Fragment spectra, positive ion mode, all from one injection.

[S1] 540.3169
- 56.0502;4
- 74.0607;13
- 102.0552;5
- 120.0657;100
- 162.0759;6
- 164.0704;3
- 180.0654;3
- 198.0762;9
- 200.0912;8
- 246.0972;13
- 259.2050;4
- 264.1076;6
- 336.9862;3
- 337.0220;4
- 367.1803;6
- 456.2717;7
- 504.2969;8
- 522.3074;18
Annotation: Ion formula C28H46NO9+; adduct and structure open. Confidence 0.96. It comes off at 383 s.
Peak formulas, by exact mass: 74.0607 C3H8NO+ | 102.0552 C4H8NO2+ | 120.0657 C4H10NO3+ | 162.0759 C6H12NO4+ | 198.0762 C9H12NO4+ | 200.0912 C9H14NO4+ | 246.0972 C10H16NO6+ | 264.1076 C10H18NO7+ | 504.2969 C28H42NO7+ loss of 2 H2O | 522.3074 C28H44NO8+ loss of H2O

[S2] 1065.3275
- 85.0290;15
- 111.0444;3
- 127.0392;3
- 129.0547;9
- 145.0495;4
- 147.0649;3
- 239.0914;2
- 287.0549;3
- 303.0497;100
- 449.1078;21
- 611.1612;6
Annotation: Level 3: related to the [M+H]+ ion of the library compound, CC1OC(OCC2OC(Oc3c(-c4ccc(O)c(O)c4)oc4cc(O)cc(O)c4c3=O)C(OC3OC(C)C(O)C(OC4OC(CO)C(O)C(O)C4O)C3O)C(O)C2O)C(O)C(O)C1O, with +C6H10O4 (+146.0579 Da). 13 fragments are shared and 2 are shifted. Formula C45H60O29, [M+H]+. The scaffold is a hypothesis. It comes off at 116 s.
Peak formulas, by exact mass: 85.0290 C4H5O2+ | 111.0444 C6H7O2+ | 129.0547 C6H9O3+ | 145.0495 C6H9O4+ | 147.0649 C6H11O4+ | 239.0914 C12H15O5+ | 303.0497 C15H11O7+ | 449.1078 C21H21O11+ | 611.1612 C27H31O16+

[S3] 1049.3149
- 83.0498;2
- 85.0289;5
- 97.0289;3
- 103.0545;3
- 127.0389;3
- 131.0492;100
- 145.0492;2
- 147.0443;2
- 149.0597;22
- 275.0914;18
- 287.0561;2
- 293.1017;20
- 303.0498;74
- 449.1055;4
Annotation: Ion formula C48H57O26+; adduct and structure open. Likely class: Flavonoids. Confidence 0.99. It comes off at 259 s.
Peak formulas, by exact mass: 85.0289 C4H5O2+ | 131.0492 C9H7O+ | 149.0597 C9H9O2+ | 275.0914 C15H15O5+ | 293.1017 C15H17O6+ | 303.0498 C15H11O7+

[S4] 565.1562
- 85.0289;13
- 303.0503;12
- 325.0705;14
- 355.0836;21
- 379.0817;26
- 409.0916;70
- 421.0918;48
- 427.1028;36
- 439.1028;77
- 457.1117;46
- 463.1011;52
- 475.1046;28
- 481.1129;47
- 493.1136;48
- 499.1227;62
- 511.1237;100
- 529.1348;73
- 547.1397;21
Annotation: Schaftoside, O=c1cc(-c2ccc(O)cc2)oc2c(C3OCC(O)C(O)C3O)c(O)c(C3OC(CO)C(O)C(O)C3O)c(O)c12 or a close isomer (C26H28O14, [M+H]+). Confidence 0.94. It comes off at 260 s.
Structure candidates for C26H28O14 [M+H]+, most likely first: Schaftoside, O=c1cc(-c2ccc(O)cc2)oc2c(C3OCC(O)C(O)C3O)c(O)c(C3OC(CO)C(O)C(O)C3O)c(O)c12: 0.12 | Isoschaftoside, O=c1cc(-c2ccc(O)cc2)oc2c(C3OC(CO)C(O)C(O)C3O)c(O)c(C3OCC(O)C(O)C3O)c(O)c12: 0.09 | not listed: 0.79
Peak formulas, by exact mass: 85.0289 C4H5O2+ | 303.0503 C15H11O7+ | 325.0705 C18H13O6+ | 355.0836 C19H15O7+ | 421.0918 C23H17O8+ | 427.1028 C22H19O9+ | 439.1028 C23H19O9+ | 457.1117 C23H21O10+ | 463.1011 C25H19O9+ | 475.1046 C26H19O9+ loss of H10O5 | 481.1129 C25H21O10+ loss of CH8O4 | 493.1136 C26H21O10+ loss of H8O4 | 499.1227 C25H23O11+ loss of CH6O3 | 511.1237 C26H23O11+ loss of 3 H2O | 529.1348 C26H25O12+ loss of 2 H2O

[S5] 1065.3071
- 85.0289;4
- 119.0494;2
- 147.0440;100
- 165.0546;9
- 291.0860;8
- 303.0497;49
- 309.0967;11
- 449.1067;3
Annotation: Ion formula C48H57O27+; adduct and structure open. Confidence 0.99. It comes off at 247 s.
Peak formulas, by exact mass: 147.0440 C9H7O2+ | 165.0546 C9H9O3+ | 291.0860 C15H15O6+ | 303.0497 C15H11O7+ | 309.0967 C15H17O7+

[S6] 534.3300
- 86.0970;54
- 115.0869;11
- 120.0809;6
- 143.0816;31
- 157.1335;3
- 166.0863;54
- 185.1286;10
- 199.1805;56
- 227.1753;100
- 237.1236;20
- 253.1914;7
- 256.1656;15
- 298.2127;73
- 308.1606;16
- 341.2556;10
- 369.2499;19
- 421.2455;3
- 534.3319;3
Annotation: Ion C27H44N5O6+, likely [M+H]+ of C27H43N5O6; structure open. Confidence 1.00. It comes off at 285 s.
Structure candidates for C27H43N5O6 [M+H]+, most likely first: CC(C)CC(N)C(=O)NC(CC(C)C)C(=O)NC(C)C(=O)NC(C)C(=O)NC(Cc1ccccc1)C(=O)O (in silico): 0.08 | CCC(C)C(N)C(=O)NC(CC(C)C)C(=O)NC(C)C(=O)NC(C)C(=O)NC(Cc1ccccc1)C(=O)O (in silico): 0.03 | not listed: 0.89
Peak formulas, by exact mass: 86.0970 C5H12N+ | 115.0869 C5H11N2O+ | 120.0809 C8H10N+ | 143.0816 C6H11N2O2+ | 166.0863 C9H12NO2+ | 185.1286 C9H17N2O2+ | 199.1805 C11H23N2O+ | 227.1753 C12H23N2O2+ | 237.1236 C12H17N2O3+ | 253.1914 C14H25N2O2+ | 256.1656 C12H22N3O3+ | 298.2127 C15H28N3O3+ | 308.1606 C15H22N3O4+ | 341.2556 C17H33N4O3+ | 369.2499 C18H33N4O4+ | 534.3319 C27H44N5O6+ precursor

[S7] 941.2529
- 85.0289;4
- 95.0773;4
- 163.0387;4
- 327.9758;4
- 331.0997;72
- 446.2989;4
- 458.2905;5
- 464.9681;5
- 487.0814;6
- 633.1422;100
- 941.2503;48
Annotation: Ion C39H50NaO25+, likely [M+Na]+ of C39H50O25; structure open. Likely class: Flavonoids. Confidence 0.94. It comes off at 116 s.
Structure candidates for C39H50O25 [M+Na]+, most likely first: CC1OC(OCC2OC(Oc3c(-c4ccc(O)c(O)c4)oc4cc(OC5OC(CO)C(O)C(O)C5OC5OC(C)C(O)C(O)C5O)cc(O)c4c3=O)C(O)C(O)C2O)C(O)C(O)C1O (in silico): 0.13 | Quercetin 3-(glucosyl-(1->4)-rhamnoside) 7-rutinoside, CC1OC(OCC2OC(Oc3cc(O)c4c(=O)c(OC5OC(C)C(OC6OC(CO)C(O)C(O)C6O)C(O)C5O)c(-c5ccc(O)c(O)c5)oc4c3)C(O)C(O)C2O)C(O)C(O)C1O: 0.08 | not listed: 0.79
Peak formulas, by exact mass: 163.0387 C9H7O3+ | 331.0997 C12H20NaO9+ | 633.1422 C27H30NaO16+ | 941.2503 C39H50NaO25+ precursor

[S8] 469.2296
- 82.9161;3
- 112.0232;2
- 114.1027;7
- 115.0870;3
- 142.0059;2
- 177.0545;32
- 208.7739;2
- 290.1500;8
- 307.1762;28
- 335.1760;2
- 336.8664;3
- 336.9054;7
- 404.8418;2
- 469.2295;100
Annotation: Ion C21H33N4O8+, likely [M+H]+ of C21H32N4O8; structure open. Confidence 0.98. It comes off at 186 s.
Structure candidates for C21H32N4O8 [M+H]+, most likely first: COc1cc(C=CC(=O)NCCCCN=C(N)N)ccc1OC1OC(CO)C(O)C(O)C1O (in silico): 0.11 | not listed: 0.89
Peak formulas, by exact mass: 114.1027 C5H12N3+ | 115.0870 C5H11N2O+ | 177.0545 C10H9O3+ | 290.1500 C15H20N3O3+ | 469.2295 C21H33N4O8+ precursor

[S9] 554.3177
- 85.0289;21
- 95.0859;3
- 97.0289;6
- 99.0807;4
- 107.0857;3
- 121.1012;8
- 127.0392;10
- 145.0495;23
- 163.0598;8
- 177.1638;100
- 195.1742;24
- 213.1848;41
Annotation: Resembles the [M+NH4]+ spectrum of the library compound (CC(O)C=CC1C(C)CC(OC2OC(COC3OCC(O)(CO)C3O)C(O)C(O)C2O)CC1(C)C, m/z 524.3065); the precursor differs by +CH2O. 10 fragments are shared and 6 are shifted. Likely C25H44O12, observed as [M+NH4]+. Treat the relationship as a lead only. It comes off at 250 s.
Peak formulas, by exact mass: 85.0289 C4H5O2+ | 95.0859 C7H11+ | 97.0289 C5H5O2+ | 99.0807 C6H11O+ | 107.0857 C8H11+ | 121.1012 C9H13+ | 127.0392 C6H7O3+ | 145.0495 C6H9O4+ | 163.0598 C6H11O5+ | 177.1638 C13H21+ | 195.1742 C13H23O+ | 213.1848 C13H25O2+

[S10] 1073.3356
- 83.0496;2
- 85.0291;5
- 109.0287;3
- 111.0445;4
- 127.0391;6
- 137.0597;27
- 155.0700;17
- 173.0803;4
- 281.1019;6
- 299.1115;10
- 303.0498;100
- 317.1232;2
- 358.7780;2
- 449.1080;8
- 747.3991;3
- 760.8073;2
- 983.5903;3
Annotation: Unknown. It comes off at 252 s.

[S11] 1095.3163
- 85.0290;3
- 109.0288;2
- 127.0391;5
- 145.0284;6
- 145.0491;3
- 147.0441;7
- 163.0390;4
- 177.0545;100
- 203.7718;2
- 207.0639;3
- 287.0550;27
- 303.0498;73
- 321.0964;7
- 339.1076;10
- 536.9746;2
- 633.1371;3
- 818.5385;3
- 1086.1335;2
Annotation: Ion C49H59O28+, likely [M+H]+ of C49H58O28; structure open. Likely class: Flavonoids. Confidence 0.93. It comes off at 251 s.
Peak formulas, by exact mass: 127.0391 C6H7O3+ | 145.0284 C9H5O2+ | 147.0441 C9H7O2+ | 177.0545 C10H9O3+ | 287.0550 C15H11O6+ | 303.0498 C15H11O7+ | 321.0964 C16H17O7+ | 339.1076 C16H19O8+

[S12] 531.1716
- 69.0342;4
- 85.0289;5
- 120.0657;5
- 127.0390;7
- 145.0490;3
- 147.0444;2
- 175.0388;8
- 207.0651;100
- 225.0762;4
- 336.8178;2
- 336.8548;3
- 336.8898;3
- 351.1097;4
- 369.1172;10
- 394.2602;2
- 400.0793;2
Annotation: Ion formula C23H31O14+; adduct and structure open. Likely class: Cinnamic acids and derivatives. Confidence 1.00. It comes off at 281 s.
Peak formulas, by exact mass: 85.0289 C4H5O2+ | 127.0390 C6H7O3+ | 175.0388 C10H7O3+ | 207.0651 C11H11O4+ | 369.1172 C17H21O9+

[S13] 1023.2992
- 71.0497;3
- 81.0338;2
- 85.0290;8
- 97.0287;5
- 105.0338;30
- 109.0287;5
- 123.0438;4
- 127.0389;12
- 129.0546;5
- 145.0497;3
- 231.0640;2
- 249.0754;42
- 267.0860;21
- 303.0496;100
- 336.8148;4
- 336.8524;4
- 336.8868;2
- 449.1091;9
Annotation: Ion formula C46H55O26+; adduct and structure open. Likely class: Flavonoids. Confidence 0.99. It comes off at 262 s.
Peak formulas, by exact mass: 85.0290 C4H5O2+ | 97.0287 C5H5O2+ | 105.0338 C7H5O+ | 109.0287 C6H5O2+ | 123.0438 C7H7O2+ | 127.0389 C6H7O3+ | 129.0546 C6H9O3+ | 249.0754 C13H13O5+ | 267.0860 C13H15O6+ | 303.0496 C15H11O7+ | 449.1091 C21H21O11+

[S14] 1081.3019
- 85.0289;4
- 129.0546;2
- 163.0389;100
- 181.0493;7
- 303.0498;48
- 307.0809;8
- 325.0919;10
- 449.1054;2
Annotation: Level 3: related to the [M+H]+ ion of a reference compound, CC1OC(OC2C(Oc3c(-c4ccc(O)cc4)oc4cc(OC5OC(CO)C(O)C(OC6OC(CO)C(O)C(O)C6O)C5OC(=O)C=Cc5ccc(O)cc5)cc(O)c4c3=O)OC(CO)C(O)C2O)C(O)C(O)C1O, with +O (+15.9949 Da). 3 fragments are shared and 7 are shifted. Formula C48H56O28, [M+H]+. Probably an extra oxygen (hydroxylated or oxidized form); the site is not known. Treat the relationship as a lead only. It comes off at 118 s.
Peak formulas, by exact mass: 85.0289 C4H5O2+ | 129.0546 C6H9O3+ | 163.0389 C9H7O3+ | 181.0493 C9H9O4+ | 303.0498 C15H11O7+ | 307.0809 C15H15O7+ | 325.0919 C15H17O8+

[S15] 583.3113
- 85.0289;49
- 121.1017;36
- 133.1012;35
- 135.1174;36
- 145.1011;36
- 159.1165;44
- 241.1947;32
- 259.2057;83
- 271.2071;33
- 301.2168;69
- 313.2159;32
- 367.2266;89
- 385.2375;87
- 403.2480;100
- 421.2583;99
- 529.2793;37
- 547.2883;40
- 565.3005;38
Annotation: Ion formula C30H47O11+; adduct and structure open. Confidence 0.92. It comes off at 377 s.
Peak formulas, by exact mass: 85.0289 C4H5O2+ | 121.1017 C9H13+ | 133.1012 C10H13+ | 135.1174 C10H15+ | 145.1011 C11H13+ | 159.1165 C12H15+ | 241.1947 C18H25+ | 259.2057 C18H27O+ | 271.2071 C19H27O+ | 301.2168 C20H29O2+ | 313.2159 C21H29O2+ | 385.2375 C24H33O4+ | 403.2480 C24H35O5+ | 421.2583 C24H37O6+ | 529.2793 C30H41O8+ loss of 3 H2O | 565.3005 C30H45O10+ loss of H2O

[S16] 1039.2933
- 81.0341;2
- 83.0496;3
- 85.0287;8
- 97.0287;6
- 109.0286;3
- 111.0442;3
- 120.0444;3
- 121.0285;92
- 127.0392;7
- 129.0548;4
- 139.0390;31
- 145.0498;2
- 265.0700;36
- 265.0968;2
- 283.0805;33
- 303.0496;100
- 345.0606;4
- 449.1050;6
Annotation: Ion formula C46H55O27+; adduct and structure open. Confidence 0.99. It comes off at 241 s.
Peak formulas, by exact mass: 85.0287 C4H5O2+ | 97.0287 C5H5O2+ | 121.0285 C7H5O2+ | 127.0392 C6H7O3+ | 129.0548 C6H9O3+ | 139.0390 C7H7O3+ | 265.0700 C13H13O6+ | 283.0805 C13H15O7+ | 303.0496 C15H11O7+ | 449.1050 C28H17O6+

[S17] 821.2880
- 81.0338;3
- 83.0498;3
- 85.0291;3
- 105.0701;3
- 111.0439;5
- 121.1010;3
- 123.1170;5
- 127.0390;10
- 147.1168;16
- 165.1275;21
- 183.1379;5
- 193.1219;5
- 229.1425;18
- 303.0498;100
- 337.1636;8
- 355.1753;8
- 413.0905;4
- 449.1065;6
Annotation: No annotation. It comes off at 288 s.

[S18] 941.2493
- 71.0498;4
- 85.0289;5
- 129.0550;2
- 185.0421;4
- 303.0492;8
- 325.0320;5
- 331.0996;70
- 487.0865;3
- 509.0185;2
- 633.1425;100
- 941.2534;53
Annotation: Ion C39H50NaO25+, likely [M+Na]+ of C39H50O25; structure open. Likely class: Flavonoids. Confidence 0.95. It comes off at 214 s.
Structure candidates for C39H50O25 [M+Na]+, most likely first: CC1OC(OCC2OC(Oc3c(-c4ccc(O)c(O)c4)oc4cc(OC5OC(CO)C(O)C(O)C5OC5OC(C)C(O)C(O)C5O)cc(O)c4c3=O)C(O)C(O)C2O)C(O)C(O)C1O (in silico): 0.13 | Quercetin 3-(glucosyl-(1->4)-rhamnoside) 7-rutinoside, CC1OC(OCC2OC(Oc3cc(O)c4c(=O)c(OC5OC(C)C(OC6OC(CO)C(O)C(O)C6O)C(O)C5O)c(-c5ccc(O)c(O)c5)oc4c3)C(O)C(O)C2O)C(O)C(O)C1O: 0.08 | not listed: 0.79
Peak formulas, by exact mass: 85.0289 C4H5O2+ | 325.0320 C15H10NaO7+ | 331.0996 C12H20NaO9+ | 633.1425 C27H30NaO16+ | 941.2534 C39H50NaO25+ precursor

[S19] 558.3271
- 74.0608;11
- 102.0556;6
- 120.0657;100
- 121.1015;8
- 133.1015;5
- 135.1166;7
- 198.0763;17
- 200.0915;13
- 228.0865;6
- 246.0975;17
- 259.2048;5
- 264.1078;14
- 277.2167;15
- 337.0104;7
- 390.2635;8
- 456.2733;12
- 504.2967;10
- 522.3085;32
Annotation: Ion formula C28H48NO10+; adduct and structure open. Confidence 0.99. It comes off at 381 s.
Peak formulas, by exact mass: 74.0608 C3H8NO+ | 102.0556 C4H8NO2+ | 120.0657 C4H10NO3+ | 121.1015 C9H13+ | 133.1015 C10H13+ | 135.1166 C10H15+ | 198.0763 C9H12NO4+ | 200.0915 C9H14NO4+ | 228.0865 C10H14NO5+ | 246.0975 C10H16NO6+ | 264.1078 C10H18NO7+ | 277.2167 C18H29O2+ | 390.2635 C23H36NO4+ | 504.2967 C28H42NO7+ loss of 3 H2O | 522.3085 C28H44NO8+ loss of 2 H2O

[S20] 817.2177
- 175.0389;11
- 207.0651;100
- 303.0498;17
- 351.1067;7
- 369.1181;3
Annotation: Ion formula C38H41O20+; adduct and structure open. Confidence 1.00. It comes off at 245 s.
Peak formulas, by exact mass: 175.0389 C10H7O3+ | 207.0651 C11H11O4+ | 303.0498 C15H11O7+ | 351.1067 C17H19O8+

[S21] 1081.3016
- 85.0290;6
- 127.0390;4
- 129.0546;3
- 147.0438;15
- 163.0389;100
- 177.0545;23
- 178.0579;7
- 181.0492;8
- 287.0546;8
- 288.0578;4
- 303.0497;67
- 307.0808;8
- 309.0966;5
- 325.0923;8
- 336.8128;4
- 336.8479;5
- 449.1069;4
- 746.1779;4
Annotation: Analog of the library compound (CC1OC(OC2C(Oc3c(-c4ccc(O)cc4)oc4cc(OC5OC(CO)C(O)C(OC6OC(CO)C(O)C(O)C6O)C5OC(=O)C=Cc5ccc(O)cc5)cc(O)c4c3=O)OC(CO)C(O)C2O)C(O)C(O)C1O); mass difference +15.9949, +O. (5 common, 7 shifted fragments) So [M+H]+ of C48H56O28. The link is tentative. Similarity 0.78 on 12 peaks. It comes off at 240 s.
Peak formulas, by exact mass: 85.0290 C4H5O2+ | 127.0390 C6H7O3+ | 129.0546 C6H9O3+ | 147.0438 C9H7O2+ | 163.0389 C9H7O3+ | 181.0492 C9H9O4+ | 287.0546 C15H11O6+ | 303.0497 C15H11O7+ | 307.0808 C15H15O7+ | 309.0966 C15H17O7+ | 325.0923 C15H17O8+ | 449.1069 C21H21O11+

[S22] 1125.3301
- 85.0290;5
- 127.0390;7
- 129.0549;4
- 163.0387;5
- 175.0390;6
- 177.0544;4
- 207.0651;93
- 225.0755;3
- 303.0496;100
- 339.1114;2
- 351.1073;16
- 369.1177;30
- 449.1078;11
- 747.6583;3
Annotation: Ion formula C50H61O29+; adduct and structure open. Likely class: Flavonoids. Confidence 0.97. It comes off at 262 s.
Peak formulas, by exact mass: 85.0290 C4H5O2+ | 127.0390 C6H7O3+ | 129.0549 C6H9O3+ | 163.0387 C9H7O3+ | 175.0390 C10H7O3+ | 177.0544 C10H9O3+ | 207.0651 C11H11O4+ | 303.0496 C15H11O7+ | 351.1073 C17H19O8+ | 369.1177 C17H21O9+ | 449.1078 C21H21O11+

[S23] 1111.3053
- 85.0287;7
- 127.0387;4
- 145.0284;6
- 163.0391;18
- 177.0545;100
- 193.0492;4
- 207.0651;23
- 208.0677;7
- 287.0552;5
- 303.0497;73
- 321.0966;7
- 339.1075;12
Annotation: Ion formula C49H59O29+; adduct and structure open. Likely class: Flavonoids. Confidence 0.97. It comes off at 241 s.
Peak formulas, by exact mass: 85.0287 C4H5O2+ | 127.0387 C6H7O3+ | 145.0284 C9H5O2+ | 163.0391 C9H7O3+ | 177.0545 C10H9O3+ | 207.0651 C11H11O4+ | 287.0552 C15H11O6+ | 303.0497 C15H11O7+ | 321.0966 C16H17O7+ | 339.1075 C16H19O8+

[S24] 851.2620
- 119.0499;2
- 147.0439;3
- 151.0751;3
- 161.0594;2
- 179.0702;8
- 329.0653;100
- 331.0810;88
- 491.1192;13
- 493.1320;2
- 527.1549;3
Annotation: Ion C39H47O21+, likely [M+H]+ of C39H46O21; structure open. Likely class: Flavonoids. Confidence 0.91. It comes off at 277 s.
Peak formulas, by exact mass: 179.0702 C10H11O3+ | 329.0653 C17H13O7+ | 331.0810 C17H15O7+ | 491.1192 C23H23O12+

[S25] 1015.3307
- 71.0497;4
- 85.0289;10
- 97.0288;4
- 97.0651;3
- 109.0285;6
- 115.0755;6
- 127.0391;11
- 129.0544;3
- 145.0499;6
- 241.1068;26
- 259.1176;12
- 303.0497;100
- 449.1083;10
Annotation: No confident match or formula. It comes off at 269 s.

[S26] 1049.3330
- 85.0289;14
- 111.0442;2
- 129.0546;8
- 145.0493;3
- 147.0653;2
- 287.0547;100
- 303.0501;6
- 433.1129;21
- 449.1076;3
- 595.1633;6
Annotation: Ion C45H61O28+, likely [M+H]+ of C45H60O28; structure open. Confidence 0.95. It comes off at 222 s.
Peak formulas, by exact mass: 85.0289 C4H5O2+ | 129.0546 C6H9O3+ | 287.0547 C15H11O6+ | 303.0501 C15H11O7+ | 433.1129 C21H21O10+

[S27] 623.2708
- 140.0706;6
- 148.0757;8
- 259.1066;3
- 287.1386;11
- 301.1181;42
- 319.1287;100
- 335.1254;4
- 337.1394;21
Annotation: Formula only (level 4): C35H37F3N2O5, [M+H]+. It comes off at 245 s.
Peak formulas, by exact mass: 140.0706 C7H10NO2+ | 148.0757 C9H10NO+

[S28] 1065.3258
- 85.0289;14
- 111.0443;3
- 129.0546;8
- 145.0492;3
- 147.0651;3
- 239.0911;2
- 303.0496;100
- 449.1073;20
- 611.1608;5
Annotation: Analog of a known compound (CC1OC(OCC2OC(Oc3c(-c4ccc(O)c(O)c4)oc4cc(O)cc(O)c4c3=O)C(OC3OC(C)C(O)C(OC4OC(CO)C(O)C(O)C4O)C3O)C(O)C2O)C(O)C(O)C1O); mass difference +146.0579, +C6H10O4. (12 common, 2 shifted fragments) Likely C45H60O29, observed as [M+H]+. The link is tentative. It comes off at 214 s.
Peak formulas, by exact mass: 85.0289 C4H5O2+ | 111.0443 C6H7O2+ | 129.0546 C6H9O3+ | 145.0492 C6H9O4+ | 147.0651 C6H11O4+ | 239.0911 C12H15O5+ | 303.0496 C15H11O7+ | 449.1073 C21H21O11+ | 611.1608 C27H31O16+

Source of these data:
Sample origin: Lathyrus latifolius
MS platform: Orbitrap Fusion
Study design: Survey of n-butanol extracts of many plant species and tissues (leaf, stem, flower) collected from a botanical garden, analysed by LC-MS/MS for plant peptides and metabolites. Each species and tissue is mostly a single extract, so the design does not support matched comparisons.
Setting: botanical garden, adult live plants
Data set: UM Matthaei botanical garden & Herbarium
Tags: Plant peptides
